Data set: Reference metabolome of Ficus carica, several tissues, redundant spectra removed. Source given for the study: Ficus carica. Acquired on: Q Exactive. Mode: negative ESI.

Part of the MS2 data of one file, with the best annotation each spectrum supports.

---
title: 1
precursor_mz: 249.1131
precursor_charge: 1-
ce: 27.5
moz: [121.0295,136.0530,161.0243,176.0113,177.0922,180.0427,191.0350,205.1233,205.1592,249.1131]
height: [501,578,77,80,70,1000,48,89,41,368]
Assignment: Ion formula C14H17O4-; adduct and structure open. Estimated probability 1.00.
Peaks: 249.1131 precursor | 205.1233 C13H17O2- loss of CO2 | 191.0350 C10H7O4- loss of C4H10 | 180.0427 C9H8O4-• | 177.0922 C11H13O2- loss of C3H4O2 | 161.0243 C9H5O3- loss of C5H12O | 136.0530 C8H8O2-• | 121.0295 C7H5O2- loss of C7H12O2

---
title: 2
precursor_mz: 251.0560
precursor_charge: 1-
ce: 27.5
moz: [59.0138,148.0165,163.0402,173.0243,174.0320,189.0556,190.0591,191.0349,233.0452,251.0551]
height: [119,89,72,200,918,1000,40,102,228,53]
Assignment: Ion formula C12H11O6-; adduct and structure open. Estimated probability 0.99.
Peaks: 251.0551 precursor | 233.0452 C12H9O5- loss of H2O | 191.0349 C10H7O4- loss of C2H4O2 | 189.0556 C11H9O3- loss of CH2O3 | 174.0320 C10H6O3-• | 163.0402 C9H7O3- loss of C3H4O3 | 59.0138 C2H3O2- loss of C10H8O4

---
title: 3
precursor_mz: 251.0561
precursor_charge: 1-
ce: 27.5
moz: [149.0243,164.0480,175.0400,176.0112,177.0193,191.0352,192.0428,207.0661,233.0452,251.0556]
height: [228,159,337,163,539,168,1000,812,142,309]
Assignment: Ion formula C12H11O6-; adduct and structure open. Estimated probability 1.00.
Peaks: 251.0556 precursor | 233.0452 C12H9O5- loss of H2O | 207.0661 C11H11O4- loss of CO2 | 192.0428 C10H8O4-• | 191.0352 C10H7O4- loss of C2H4O2 | 177.0193 C9H5O4- loss of C3H6O2 | 175.0400 C10H7O3- loss of C2H4O3 | 164.0480 C9H8O3-• | 149.0243 C8H5O3- loss of C4H6O3
